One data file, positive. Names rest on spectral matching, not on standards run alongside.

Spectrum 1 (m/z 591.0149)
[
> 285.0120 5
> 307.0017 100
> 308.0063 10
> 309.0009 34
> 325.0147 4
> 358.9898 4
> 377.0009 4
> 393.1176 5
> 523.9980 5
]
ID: The ion is C20H18Cl2N8NaO4S2+. Class: Benzene and substituted derivatives. Estimated probability 0.97. tR 2.5 min.

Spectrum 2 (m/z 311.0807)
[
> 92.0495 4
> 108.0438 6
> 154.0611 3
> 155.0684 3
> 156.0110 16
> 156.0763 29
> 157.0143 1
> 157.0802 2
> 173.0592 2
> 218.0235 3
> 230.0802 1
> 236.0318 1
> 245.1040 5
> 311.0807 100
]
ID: Putatively Sulfadimethoxine (C12H14N4O4S, [M+H]+): COc1cc(NS(=O)(=O)c2ccc(N)cc2)nc(OC)n1 Alternative with the same formula: Sulfadoxine (COc1ncnc(NS(=O)(=O)c2ccc(N)cc2)c1OC). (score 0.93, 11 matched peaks). tR 3.2 min.
Assigned peaks: 311.0807 precursor; 245.1040 C12H13N4O2+; 218.0235 C6H8N3O4S+; 156.0763 C6H10N3O2+; 156.0110 C6H6NO2S+; 154.0611 C6H8N3O2+; 108.0438 C6H6NO+; 92.0495 C6H6N+

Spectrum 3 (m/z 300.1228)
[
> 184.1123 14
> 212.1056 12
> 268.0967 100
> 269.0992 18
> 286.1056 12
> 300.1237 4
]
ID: Ion C17H18NO4+, likely [M+H]+ of C17H17NO4; structure open. Estimated probability 1.00. tR 4.5 min.
Assigned peaks: 300.1237 precursor; 286.1056 C16H16NO4+; 268.0967 C16H14NO3+; 212.1056 C14H14NO+; 184.1123 C13H14N+
Possible structures for C17H17NO4 [M+H]+ (probability): COC(=O)c1cc2cc3c4c(c2oc1=O)CCCN4CCC3 (in silico) 20%; other 80%

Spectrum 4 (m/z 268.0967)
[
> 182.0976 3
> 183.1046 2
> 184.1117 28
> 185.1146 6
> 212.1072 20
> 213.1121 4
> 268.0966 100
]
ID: The ion is C16H14NO3+. Possibly formed in the source. Estimated probability 0.99. tR 4.8 min.
Assigned peaks: 268.0966 precursor; 212.1072 C14H14NO+; 184.1117 C13H14N+; 182.0976 C13H12N+

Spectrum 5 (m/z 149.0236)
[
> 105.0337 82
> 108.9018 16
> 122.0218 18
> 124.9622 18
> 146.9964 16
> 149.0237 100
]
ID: The ion is C8H5O3+. Estimated probability 0.92. tR 6.1 min.
Assigned peaks: 149.0237 precursor; 105.0337 C7H5O+

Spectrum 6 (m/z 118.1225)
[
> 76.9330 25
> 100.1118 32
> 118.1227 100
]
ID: Ion C6H16NO+, likely [M+H]+ of C6H15NO; structure open. Estimated probability 0.95. tR 7.8 min.
Assigned peaks: 118.1227 precursor; 100.1118 C6H14N+
Possible structures for C6H15NO [M+H]+ (probability): N,N-Diethylethanolamine, CCN(CC)CCO 15%; other 85%

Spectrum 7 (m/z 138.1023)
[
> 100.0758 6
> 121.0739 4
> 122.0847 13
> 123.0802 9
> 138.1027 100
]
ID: Ion C7H12N3+, likely [M+H]+ of C7H11N3; structure open. Estimated probability 0.92. tR 9.6 min.
Possible structures for C7H11N3 [M+H]+ (probability): 2,4,6-triaminotoluene, Cc1c(N)cc(N)cc1N 42%; 2-but-1-en-2-ylimidazol-1-amine, C=C(CC)c1nccn1N 3%; other 55%

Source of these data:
Instrument: impact
Preparation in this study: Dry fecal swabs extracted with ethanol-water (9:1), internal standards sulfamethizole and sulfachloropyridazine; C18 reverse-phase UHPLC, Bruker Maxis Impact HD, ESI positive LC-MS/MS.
Sample metadata: method: C18 reverse phase, ESI positive, Maxis Impact HD; run type: standard
Title: Malawi Legume Study
